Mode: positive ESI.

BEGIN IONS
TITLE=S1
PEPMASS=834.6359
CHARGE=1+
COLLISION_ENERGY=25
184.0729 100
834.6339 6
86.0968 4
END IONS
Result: Composition C49H89NO7P+; not identified further. Confidence 0.95. Retention 11.6 min.
Peaks:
  834.6339 = precursor
  184.0729 = C5H15NO4P+
  86.0968 = C5H12N+

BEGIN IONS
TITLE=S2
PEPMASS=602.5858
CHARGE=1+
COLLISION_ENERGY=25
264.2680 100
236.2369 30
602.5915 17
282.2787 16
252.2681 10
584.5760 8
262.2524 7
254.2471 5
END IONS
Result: Composition C40H76NO2+; not identified further. Confidence 1.00. Retention 11.6 min.
Peaks:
  602.5915 = precursor
  584.5760 = C40H74NO+ (H2O lost)
  282.2787 = C18H36NO+
  264.2680 = C18H34N+
  262.2524 = C18H32N+
  254.2471 = C16H32NO+
  252.2681 = C17H34N+
  236.2369 = C16H30N+

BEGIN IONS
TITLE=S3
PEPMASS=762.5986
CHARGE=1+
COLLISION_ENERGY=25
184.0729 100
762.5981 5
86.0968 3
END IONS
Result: Lipid PC 34:0 (C42H84NO8P, [M+H]+); chains and positions are not fixed. Confidence 0.93. Retention 11.6 min.
Peaks:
  762.5981 = precursor
  184.0729 = C5H15NO4P+

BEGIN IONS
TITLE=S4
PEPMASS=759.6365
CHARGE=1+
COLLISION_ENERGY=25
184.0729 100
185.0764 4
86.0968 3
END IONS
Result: Level 3: SM 38:1;O2 | C43H87N2O6P | [M+H]+. Sum composition; the individual chains are not resolved. Retention 11.6 min.
Peaks:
  184.0729 = C5H15NO4P+

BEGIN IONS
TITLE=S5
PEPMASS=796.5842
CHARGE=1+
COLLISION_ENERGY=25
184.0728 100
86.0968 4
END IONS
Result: Likely formula C45H82NO8P ([M+H]+, ion C45H83NO8P+). Class: Glycerophospholipids. Confidence 1.00. Retention 11.6 min.
Peaks:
  184.0728 = C5H15NO4P+

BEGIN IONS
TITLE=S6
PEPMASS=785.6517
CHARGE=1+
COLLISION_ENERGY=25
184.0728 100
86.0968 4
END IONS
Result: Likely formula C45H89N2O6P ([M+H]+, ion C45H90N2O6P+). Confidence 0.92. Retention 11.6 min.
Peaks:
  184.0728 = C5H15NO4P+

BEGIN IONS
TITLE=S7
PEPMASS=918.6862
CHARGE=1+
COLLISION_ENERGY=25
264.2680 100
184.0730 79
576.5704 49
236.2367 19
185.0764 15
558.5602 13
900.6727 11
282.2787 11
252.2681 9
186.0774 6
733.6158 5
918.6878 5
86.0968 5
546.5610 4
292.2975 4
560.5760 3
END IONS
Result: Level 4: C50H95NO13 | [M+H]+. Retention 11.6 min.
Peaks:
  918.6878 = precursor
  576.5704 = C38H74NO2+
  558.5602 = C38H72NO+
  546.5610 = C37H72NO+
  282.2787 = C18H36NO+
  264.2680 = C18H34N+
  252.2681 = C17H34N+
  236.2367 = C16H30N+
  184.0730 = C9H12O4+•
  86.0968 = C5H12N+

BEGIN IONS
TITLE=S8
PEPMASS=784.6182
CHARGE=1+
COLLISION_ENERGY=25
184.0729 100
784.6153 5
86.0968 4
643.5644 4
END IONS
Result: Likely formula C45H86NO7P ([M+H]+, ion C45H87NO7P+). Confidence 0.93. Retention 11.7 min.
Peaks:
  784.6153 = precursor
  184.0729 = C5H15NO4P+

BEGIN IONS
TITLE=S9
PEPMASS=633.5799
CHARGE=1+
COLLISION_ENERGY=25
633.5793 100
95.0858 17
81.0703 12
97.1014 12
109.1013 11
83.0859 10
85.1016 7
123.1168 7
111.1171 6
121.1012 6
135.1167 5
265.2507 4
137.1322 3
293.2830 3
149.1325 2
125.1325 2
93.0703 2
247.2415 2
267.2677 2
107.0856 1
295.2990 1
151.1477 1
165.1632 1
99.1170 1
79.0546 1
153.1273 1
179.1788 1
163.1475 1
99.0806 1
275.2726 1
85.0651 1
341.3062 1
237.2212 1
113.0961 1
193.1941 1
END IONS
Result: Composition C41H77O4+; not identified further. Confidence 0.94. Retention 11.7 min.
Peaks:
  633.5793 = precursor
  341.3062 = C21H41O3+
  295.2990 = C20H39O+
  275.2726 = C20H35+
  267.2677 = C18H35O+
  247.2415 = C18H31+
  179.1788 = C13H23+
  165.1632 = C12H21+
  163.1475 = C12H19+
  153.1273 = C10H17O+
  151.1477 = C11H19+
  149.1325 = C11H17+
  137.1322 = C10H17+
  135.1167 = C10H15+
  125.1325 = C9H17+
  123.1168 = C9H15+
  121.1012 = C9H13+
  111.1171 = C8H15+
  109.1013 = C8H13+
  107.0856 = C8H11+
  99.1170 = C7H15+
  99.0806 = C6H11O+
  97.1014 = C7H13+
  95.0858 = C7H11+
  93.0703 = C7H9+
  85.1016 = C6H13+
  85.0651 = C5H9O+
  83.0859 = C6H11+
  81.0703 = C6H9+
  79.0546 = C6H7+

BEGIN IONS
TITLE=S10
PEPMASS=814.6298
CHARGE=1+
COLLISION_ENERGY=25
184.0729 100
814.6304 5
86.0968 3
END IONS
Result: Likely formula C46H88NO8P ([M+H]+, ion C46H89NO8P+). Class: Glycerophospholipids. Confidence 0.96. Retention 11.7 min.
Peaks:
  814.6304 = precursor
  184.0729 = C5H15NO4P+

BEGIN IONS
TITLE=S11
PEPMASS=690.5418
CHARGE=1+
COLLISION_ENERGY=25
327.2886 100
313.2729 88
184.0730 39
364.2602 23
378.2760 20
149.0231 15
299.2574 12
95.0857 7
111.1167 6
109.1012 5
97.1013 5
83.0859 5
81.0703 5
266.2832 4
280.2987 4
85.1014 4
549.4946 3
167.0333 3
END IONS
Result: Lipid PE O-33:1 (C38H76NO7P, [M+H]+); chains and positions are not fixed. Confidence 0.98. Retention 11.7 min.
Peaks:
  378.2760 = C19H41NO4P+
  364.2602 = C18H39NO4P+
  327.2886 = C20H39O3+
  313.2729 = C19H37O3+
  299.2574 = C18H35O3+
  184.0730 = C5H15NO4P+
  149.0231 = C8H5O3+
  111.1167 = C8H15+
  109.1012 = C8H13+
  97.1013 = C7H13+
  95.0857 = C7H11+
  83.0859 = C6H11+
  81.0703 = C6H9+

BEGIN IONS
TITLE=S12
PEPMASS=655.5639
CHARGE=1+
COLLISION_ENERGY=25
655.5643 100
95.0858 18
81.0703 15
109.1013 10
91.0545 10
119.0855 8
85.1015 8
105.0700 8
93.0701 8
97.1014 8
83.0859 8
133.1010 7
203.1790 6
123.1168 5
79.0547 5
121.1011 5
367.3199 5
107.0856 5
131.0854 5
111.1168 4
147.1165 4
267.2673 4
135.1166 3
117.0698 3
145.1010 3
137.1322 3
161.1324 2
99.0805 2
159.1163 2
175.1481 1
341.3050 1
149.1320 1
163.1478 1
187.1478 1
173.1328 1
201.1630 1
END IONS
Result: Composition C41H76NaO4+; not identified further. This ion alone may not settle the call. Confidence 0.91. Retention 11.8 min.
Peaks:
  655.5643 = precursor
  367.3199 = C23H43O3+
  341.3050 = C21H41O3+
  203.1790 = C15H23+
  201.1630 = C15H21+
  187.1478 = C14H19+
  175.1481 = C13H19+
  173.1328 = C13H17+
  163.1478 = C12H19+
  161.1324 = C12H17+
  159.1163 = C12H15+
  149.1320 = C11H17+
  147.1165 = C11H15+
  145.1010 = C11H13+
  137.1322 = C10H17+
  135.1166 = C10H15+
  133.1010 = C10H13+
  131.0854 = C10H11+
  123.1168 = C9H15+
  121.1011 = C9H13+
  119.0855 = C9H11+
  117.0698 = C9H9+
  111.1168 = C8H15+
  109.1013 = C8H13+
  107.0856 = C8H11+
  105.0700 = C8H9+
  99.0805 = C6H11O+
  97.1014 = C7H13+
  95.0858 = C7H11+
  93.0701 = C7H9+
  91.0545 = C7H7+
  85.1015 = C6H13+
  83.0859 = C6H11+
  81.0703 = C6H9+
  79.0547 = C6H7+

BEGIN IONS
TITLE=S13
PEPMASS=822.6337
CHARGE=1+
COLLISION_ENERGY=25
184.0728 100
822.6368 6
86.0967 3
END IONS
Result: Lipid PC O-40:5 (C48H88NO7P, [M+H]+); chains and positions are not fixed. Confidence 0.99. Retention 11.8 min.
Peaks:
  822.6368 = precursor
  184.0728 = C5H15NO4P+

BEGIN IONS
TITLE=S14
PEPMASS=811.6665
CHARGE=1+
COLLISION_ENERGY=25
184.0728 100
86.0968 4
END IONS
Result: Lipid SM 42:3;O2 (C47H91N2O6P, [M+H]+); chains and positions are not fixed. Confidence 0.99. Retention 11.8 min.
Peaks:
  184.0728 = C5H15NO4P+

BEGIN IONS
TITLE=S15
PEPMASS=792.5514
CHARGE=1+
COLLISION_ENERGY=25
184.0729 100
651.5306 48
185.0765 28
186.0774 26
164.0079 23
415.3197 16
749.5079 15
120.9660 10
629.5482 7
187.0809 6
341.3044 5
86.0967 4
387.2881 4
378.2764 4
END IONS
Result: Composition C43H80NNaO8P+; not identified further. Class: Glycerophospholipids. This ion alone may not settle the call. Confidence 0.96. Retention 11.8 min.
Peaks:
  749.5079 = C41H75NaO8P+ (C2H5N lost)
  651.5306 = C41H72NaO4+ (C2H8NO4P lost)
  629.5482 = C39H74NaO4+ (C4H6NO4P lost)
  387.2881 = C23H40NaO3+
  341.3044 = C21H41O3+
  164.0079 = C2H8NNaO4P+
  86.0967 = C5H12N+

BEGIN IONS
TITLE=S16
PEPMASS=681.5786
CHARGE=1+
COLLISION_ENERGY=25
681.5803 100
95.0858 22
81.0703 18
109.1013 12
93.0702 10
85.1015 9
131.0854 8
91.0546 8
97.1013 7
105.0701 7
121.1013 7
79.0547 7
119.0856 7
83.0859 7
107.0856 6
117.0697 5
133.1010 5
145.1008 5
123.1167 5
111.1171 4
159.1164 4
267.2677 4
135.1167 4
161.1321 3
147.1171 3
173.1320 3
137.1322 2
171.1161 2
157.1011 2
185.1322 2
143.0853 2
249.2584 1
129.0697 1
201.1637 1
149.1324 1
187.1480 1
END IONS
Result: Composition C43H78NaO4+; not identified further. This ion alone may not settle the call. Confidence 0.97. Retention 11.8 min.
Peaks:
  681.5803 = precursor
  267.2677 = C18H35O+
  249.2584 = C18H33+
  201.1637 = C15H21+
  187.1480 = C14H19+
  185.1322 = C14H17+
  173.1320 = C13H17+
  171.1161 = C13H15+
  161.1321 = C12H17+
  159.1164 = C12H15+
  157.1011 = C12H13+
  149.1324 = C11H17+
  147.1171 = C11H15+
  145.1008 = C11H13+
  143.0853 = C11H11+
  137.1322 = C10H17+
  135.1167 = C10H15+
  133.1010 = C10H13+
  131.0854 = C10H11+
  129.0697 = C10H9+
  123.1167 = C9H15+
  121.1013 = C9H13+
  119.0856 = C9H11+
  117.0697 = C9H9+
  111.1171 = C8H15+
  109.1013 = C8H13+
  107.0856 = C8H11+
  105.0701 = C8H9+
  97.1013 = C7H13+
  95.0858 = C7H11+
  93.0702 = C7H9+
  91.0546 = C7H7+
  85.1015 = C6H13+
  83.0859 = C6H11+
  81.0703 = C6H9+
  79.0547 = C6H7+

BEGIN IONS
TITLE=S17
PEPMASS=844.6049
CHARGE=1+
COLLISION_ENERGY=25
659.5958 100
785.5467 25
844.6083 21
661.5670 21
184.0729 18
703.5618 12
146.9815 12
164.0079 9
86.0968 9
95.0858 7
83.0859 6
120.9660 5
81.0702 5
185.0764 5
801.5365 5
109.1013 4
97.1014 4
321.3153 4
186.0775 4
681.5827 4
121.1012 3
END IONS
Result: Likely formula C46H86NO10P ([M+H]+, ion C46H87NO10P+). Class: Glycerophospholipids. Confidence 0.98. Retention 11.8 min.
Peaks:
  844.6083 = precursor
  703.5618 = C40H80O7P+ (C6H7NO3 lost)
  661.5670 = C42H78O3P+ (C4H9NO7 lost)
  659.5958 = C43H79O4+ (C3H8NO6P lost)
  321.3153 = C22H41O+
  184.0729 = C5H15NO4P+
  109.1013 = C8H13+
  97.1014 = C7H13+
  95.0858 = C7H11+
  86.0968 = C5H12N+
  83.0859 = C6H11+
  81.0702 = C6H9+

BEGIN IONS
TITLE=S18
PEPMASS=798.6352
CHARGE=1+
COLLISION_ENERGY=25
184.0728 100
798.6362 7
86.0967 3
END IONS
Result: Likely formula C46H88NO7P ([M+H]+, ion C46H89NO7P+). Confidence 0.99. Retention 11.9 min.
Peaks:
  798.6362 = precursor
  184.0728 = C5H15NO4P+

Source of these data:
Species: Homo sapiens
MS platform: ABI Sciex 6600 TripleTOF
Strain: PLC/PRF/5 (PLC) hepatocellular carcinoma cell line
Genotype: wild type
Material: Cultured cells
Run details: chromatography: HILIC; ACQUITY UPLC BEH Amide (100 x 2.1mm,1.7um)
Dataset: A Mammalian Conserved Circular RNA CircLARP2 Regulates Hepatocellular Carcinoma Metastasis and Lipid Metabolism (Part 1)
